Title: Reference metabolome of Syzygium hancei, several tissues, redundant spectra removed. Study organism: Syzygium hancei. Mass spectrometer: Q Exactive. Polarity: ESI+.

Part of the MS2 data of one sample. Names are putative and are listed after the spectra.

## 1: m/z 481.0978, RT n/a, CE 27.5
+++ (>40%)	319.045 [C15H11O8+]
+ (<10%)	61.029 [C2H5O2+]	69.034	70.071	73.029	85.029 [C4H5O2+]	91.040	97.029	137.024	145.050	153.018	169.013 [C7H5O5+]	171.044	181.013	199.039	217.050	245.044	273.039	301.034	320.049
## 2: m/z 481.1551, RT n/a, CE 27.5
+++ (>40%)	153.018 [C7H5O4+]
++ (10-40%)	315.070
+ (<10%)	56.966	69.034 [C4H5O+]	79.019	81.034 [C5H5O+]	85.029 [C4H5O2+]	97.029 [C5H5O2+]	98.976	109.029 [C6H5O2+]	116.986	125.024	127.039 [C6H7O3+]	143.034 [C6H7O4+]	149.081	154.022	166.050	167.091	171.028 [C7H7O5+]	283.109	297.062	319.128
## 3: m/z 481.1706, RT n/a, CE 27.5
+++ (>40%)	105.070 [C8H9+]	113.024 [C5H5O3+]	133.101 [C10H13+]	161.096 [C11H13O+]
++ (10-40%)	69.034 [C4H5O+]	71.050 [C4H7O+]	81.034 [C5H5O+]	81.071 [C6H9+]	91.055 [C7H7+]	93.070 [C7H9+]	95.086 [C7H11+]	99.045 [C5H7O2+]	107.086 [C8H11+]	121.102 [C9H13+]	133.065 [C9H9O+]	137.060 [C8H9O2+]	145.101 [C11H13+]	151.076 [C9H11O2+]	163.112 [C11H15O+]	179.107 [C11H15O2+]	189.091 [C12H13O2+]	351.144 [C18H23O7+]
## 4: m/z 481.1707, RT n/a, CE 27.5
+++ (>40%)	113.024 [C5H5O3+]	161.096 [C11H13O+]
++ (10-40%)	105.070 [C8H9+]	133.101 [C10H13+]	151.075 [C9H11O2+]	163.112 [C11H15O+]	189.091 [C12H13O2+]
+ (<10%)	67.055 [C5H7+]	69.034 [C4H5O+]	79.055 [C6H7+]	81.034 [C5H5O+]	81.071 [C6H9+]	91.055 [C7H7+]	93.070 [C7H9+]	97.029 [C5H5O2+]	99.044 [C5H7O2+]	107.086 [C8H11+]	119.086 [C9H11+]	137.060 [C8H9O2+]	179.107 [C11H15O2+]	207.101 [C12H15O3+]	351.144 [C18H23O7+]
## 5: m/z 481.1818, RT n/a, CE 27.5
+++ (>40%)	319.129 [C16H19N2O5+]
++ (10-40%)	166.050 [C8H8NO3+]	271.108 [C15H15N2O3+]	283.108 [C16H15N2O3+]	301.118 [C16H17N2O4+]
+ (<10%)	69.034	85.029 [C4H5O2+]	126.092 [C7H12NO+]	152.071 [C8H10NO2+]	176.035	182.045 [C8H8NO4+]	225.102	227.118	240.088	243.113	253.097 [C15H13N2O2+]	259.071 [C13H11N2O4+]	261.123	289.118 [C15H17N2O4+]	319.049	320.133	481.182 [C22H29N2O10+ precursor]
## 6: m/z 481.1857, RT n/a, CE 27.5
+++ (>40%)	137.060 [C8H9O2+]
+ (<10%)	81.071	91.055	94.042	122.036	151.075	161.060	165.070	167.071	194.073	221.059	222.068	237.091	265.086 [C17H13O3+]	267.101	277.085	285.112 [C17H17O4+]	297.113 [C18H17O4+]	319.045	401.139	421.164	433.165
## 7: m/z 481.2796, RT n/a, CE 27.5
+++ (>40%)	67.055 [C5H7+]	81.034 [C5H5O+]	81.071 [C6H9+]	91.055 [C7H7+]	105.070 [C8H9+]	107.086 [C8H11+]	109.102 [C8H13+]	133.101 [C10H13+]	151.112 [C10H15O+]	193.122 [C12H17O2+]	211.133 [C12H19O3+]	253.143 [C14H21O4+]	481.279 [C26H41O8+ precursor]
++ (10-40%)	55.055 [C4H7+]	69.071 [C5H9+]	79.055 [C6H7+]	83.050 [C5H7O+]	83.086 [C6H11+]	85.029 [C4H5O2+]	93.070 [C7H9+]	95.050 [C6H7O+]	95.086 [C7H11+]
## 8: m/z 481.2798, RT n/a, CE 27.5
+++ (>40%)	67.055 [C5H7+]	79.055 [C6H7+]	81.071 [C6H9+]	91.055 [C7H7+]	93.070 [C7H9+]	107.086 [C8H11+]	135.117 [C10H15+]	481.279 [C26H41O8+ precursor]
++ (10-40%)	55.019 [C3H3O+]	55.055 [C4H7+]	57.034 [C3H5O+]	69.071 [C5H9+]	81.034 [C5H5O+]	83.050 [C5H7O+]	95.050 [C6H7O+]	95.086 [C7H11+]	97.065 [C6H9O+]	97.102 [C7H13+]	105.070 [C8H9+]	109.101 [C8H13+]	119.086 [C9H11+]	133.101 [C10H13+]
## 9: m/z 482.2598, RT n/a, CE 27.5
+++ (>40%)	85.029 [C4H5O2+]	97.029 [C5H5O2+]	153.128 [C10H17O+]
++ (10-40%)	57.034 [C3H5O+]	69.034 [C4H5O+]	69.071 [C5H9+]	71.050 [C4H7O+]	73.029 [C3H5O2+]	81.071 [C6H9+]	93.070 [C7H9+]	107.086 [C8H11+]	115.039 [C5H7O3+]	119.086 [C9H11+]	127.039 [C6H7O3+]	133.050 [C5H9O4+]	135.117 [C10H15+]	145.050 [C6H9O4+]	163.061 [C6H11O5+]	315.180 [C16H27O6+]
+ (<10%)	55.019 [C3H3O+]	259.082 [C11H15O7+]	295.103 [C11H19O9+]
## 10: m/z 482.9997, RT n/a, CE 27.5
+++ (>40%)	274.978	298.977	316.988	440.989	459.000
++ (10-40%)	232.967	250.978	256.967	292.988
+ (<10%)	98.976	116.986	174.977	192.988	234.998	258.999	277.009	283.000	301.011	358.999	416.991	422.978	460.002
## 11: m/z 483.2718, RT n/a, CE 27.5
+++ (>40%)	311.258 [C19H35O3+]
++ (10-40%)	55.055 [C4H7+]	57.071 [C4H9+]	67.055 [C5H7+]	69.071 [C5H9+]	81.071 [C6H9+]	83.086 [C6H11+]	93.070 [C7H9+]	95.086 [C7H11+]	97.102 [C7H13+]	98.985 [H4O4P+]	119.086 [C9H11+]	121.102 [C9H13+]	133.101 [C10H13+]	187.147	189.164 [C14H21+]
+ (<10%)	105.070 [C8H9+]	107.086 [C8H11+]	109.101 [C8H13+]	145.101 [C11H13+]	147.117 [C11H15+]	203.179 [C15H23+]
## 12: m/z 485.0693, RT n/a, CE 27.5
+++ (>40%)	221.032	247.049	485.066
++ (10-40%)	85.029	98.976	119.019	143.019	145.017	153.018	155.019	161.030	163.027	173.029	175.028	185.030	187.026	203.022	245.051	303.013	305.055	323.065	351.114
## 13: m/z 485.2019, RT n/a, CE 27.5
+++ (>40%)	153.018 [C7H5O4+]
++ (10-40%)	153.127 [C10H17O+]
+ (<10%)	69.034	79.018	81.034 [C5H5O+]	81.071	85.029	95.086 [C7H11+]	97.029 [C5H5O2+]	99.081 [C6H11O+]	107.086 [C8H11+]	109.029 [C6H5O2+]	109.102 [C8H13+]	113.096	114.092	127.039 [C6H7O3+]	135.117 [C10H15+]	143.034 [C6H7O4+]	171.029 [C7H7O5+]	171.138	297.061 [C13H13O8+]	315.071 [C13H15O9+]
## 14: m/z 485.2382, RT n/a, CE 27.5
+++ (>40%)	133.101 [C10H13+]	137.096 [C9H13O+]	191.143 [C13H19O+]
++ (10-40%)	107.086 [C8H11+]	121.101 [C9H13+]
+ (<10%)	67.055	69.034 [C4H5O+]	79.055 [C6H7+]	81.071 [C6H9+]	85.029	91.055 [C7H7+]	93.071 [C7H9+]	97.029	105.070 [C8H9+]	107.050 [C7H7O+]	109.065	109.102 [C8H13+]	119.086	122.073	135.081 [C9H11O+]	149.133 [C11H17+]	173.133 [C13H17+]
## 15: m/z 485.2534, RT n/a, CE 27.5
+++ (>40%)	67.055 [C5H7+]	79.055 [C6H7+]	81.071 [C6H9+]	91.055 [C7H7+]	93.071 [C7H9+]	105.070 [C8H9+]	107.086 [C8H11+]	119.086 [C9H11+]	125.096 [C8H13O+]	131.086 [C10H11+]	133.101 [C10H13+]	139.039 [C7H7O3+]	145.101 [C11H13+]	153.018 [C7H5O4+]
++ (10-40%)	69.071 [C5H9+]	95.086 [C7H11+]	117.070 [C9H9+]	121.102 [C9H13+]	127.039 [C6H7O3+]	147.117 [C11H15+]	159.117 [C12H15+]	423.220
## 16: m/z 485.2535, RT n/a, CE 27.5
+++ (>40%)	67.055 [C5H7+]	79.055 [C6H7+]	81.071 [C6H9+]	91.055 [C7H7+]	93.071 [C7H9+]	95.086 [C7H11+]	105.070 [C8H9+]	107.086 [C8H11+]	119.086 [C9H11+]	125.096 [C8H13O+]	131.086 [C10H11+]	133.102 [C10H13+]	139.039 [C7H7O3+]	145.101 [C11H13+]	153.018 [C7H5O4+]	423.221
++ (10-40%)	69.923	109.102 [C8H13+]	117.070 [C9H9+]	121.102 [C9H13+]	159.117 [C12H15+]	467.313
## 17: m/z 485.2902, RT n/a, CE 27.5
+++ (>40%)	91.055 [C7H7+]	133.101 [C10H13+]
++ (10-40%)	105.070 [C8H9+]
+ (<10%)	65.039	79.055	81.071	104.063	134.105	147.081 [C10H11O+]
## 18: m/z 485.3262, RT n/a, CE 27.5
+++ (>40%)	95.086 [C7H11+]	105.070 [C8H9+]	107.086 [C8H11+]	119.086 [C9H11+]	145.101 [C11H13+]	153.018	159.117 [C12H15+]	185.133	187.148 [C14H19+]	199.148 [C15H19+]	201.164 [C15H21+]
++ (10-40%)	81.071 [C6H9+]	93.070 [C7H9+]	109.101 [C8H13+]	121.101 [C9H13+]	131.086 [C10H11+]	133.101 [C10H13+]	157.101 [C12H13+]	173.133 [C13H17+]	175.148 [C13H19+]	191.143 [C13H19O+]	205.159 [C14H21O+]
## 19: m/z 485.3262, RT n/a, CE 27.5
+++ (>40%)	81.071	95.086 [C7H11+]	105.070 [C8H9+]	107.086 [C8H11+]	119.086 [C9H11+]	131.086 [C10H11+]	133.101 [C10H13+]	145.101 [C11H13+]	157.101 [C12H13+]	159.117 [C12H15+]	173.133 [C13H17+]	185.133 [C14H17+]	187.148 [C14H19+]	199.148 [C15H19+]	201.164 [C15H21+]
++ (10-40%)	93.070	121.101 [C9H13+]	143.085 [C11H11+]	147.117 [C11H15+]	171.117 [C13H15+]	183.117 [C14H15+]	205.159 [C14H21O+]
## 20: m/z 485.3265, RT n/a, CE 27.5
+++ (>40%)	81.071 [C6H9+]	93.070 [C7H9+]	95.086 [C7H11+]	105.070 [C8H9+]	107.086 [C8H11+]	119.086 [C9H11+]	121.101 [C9H13+]	131.086 [C10H11+]	133.101 [C10H13+]	145.101 [C11H13+]	147.117 [C11H15+]	157.101 [C12H13+]	159.117 [C12H15+]	173.132 [C13H17+]	185.133 [C14H17+]	187.148 [C14H19+]	199.148 [C15H19+]	201.164 [C15H21+]
++ (10-40%)	91.055 [C7H7+]	109.102 [C8H13+]	171.117 [C13H15+]	207.138 [C13H19O2+]

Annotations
1 (481.0978): Myricetin-3-O-galactoside, O=c1c(OC2OC(CO)C(O)C(O)C2O)c(-c2cc(O)c(O)c(O)c2)oc2cc(O)cc(O)c12 or a close isomer (C21H20O13, [M+H]+). Class: Flavonoids.
Candidates for C21H20O13 [M+H]+, with the chance of each: Myricetin-3-O-galactoside, O=c1c(OC2OC(CO)C(O)C(O)C2O)c(-c2cc(O)c(O)c(O)c2)oc2cc(O)cc(O)c12 0.43 | something else 0.57
2 (481.1551): Likely formula C19H28O14 ([M+H]+, ion C19H29O14+).
3 (481.1706): Ion formula C23H29O11+; adduct and structure open.
4 (481.1707): Ion formula C23H29O11+; adduct and structure open.
5 (481.1818): Likely formula C22H28N2O10 ([M+H]+, ion C22H29N2O10+).
6 (481.1857): Ion formula C27H29O8+; adduct and structure open.
7 (481.2796): Ion formula C26H41O8+; adduct and structure open.
8 (481.2798): Ion formula C26H41O8+; adduct and structure open.
9 (482.2598): Likely formula C21H36O11 ([M+NH4]+, ion C21H40NO11+).
10 (482.9997): Unknown.
11 (483.2718): Likely formula C22H43O9P ([M+H]+, ion C22H44O9P+). Class: Glycerophospholipids.
12 (485.0693): Not annotated.
13 (485.2019): Ion formula C23H33O11+; adduct and structure open.
14 (485.2382): Ion formula C24H37O10+; adduct and structure open. Class: Fatty Acyls.
15 (485.2534): Ion formula C28H37O7+; adduct and structure open.
16 (485.2535): Ion formula C28H37O7+; adduct and structure open.
17 (485.2902): [M+H]+ of C29H40O6; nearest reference CCCc1ccc(C2OC(C(O)CO)C3OC(c4ccc(CCC)cc4)OC(CCC)C3O2)cc1, or a close isomer. Belongs to Benzene and substituted derivatives.
18 (485.3262): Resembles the [M+H-H2O]+ spectrum of Asiatic Acid (CC1CCC2(C(=O)O)CCC3(C)C(=CCC4C5(C)CC(O)C(O)C(C)(CO)C5CCC43C)C2C1C, m/z 471.3469); the precursor differs by +O -H2. That gives C30H45O5+. The formula is firmer than the structure.
19 (485.3262): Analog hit: Machaerogenin | CC1(CO)CC2C3=CCC4C5(C)CCC(O)C(C)(C)C5CCC4(C)C3(C)CCC23CC1OC3=O | [M+H]+ | delta +13.9793 | +O -H2. So [M+H]+ of C30H44O5. Probably CH2 oxidized to a carbonyl; the site is not known. The scaffold is a hypothesis.
20 (485.3265): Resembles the [M+H-H2O]+ spectrum of enoxolone (CC1(C(=O)O)CCC2(C)CCC3(C)C(=CC(=O)C4C5(C)CCC(O)C(C)(C)C5CCC43C)C2C1, m/z 453.3363); the precursor differs by +O2. Ion formula C30H45O5+. Reads as two more oxygens. The scaffold is a hypothesis.
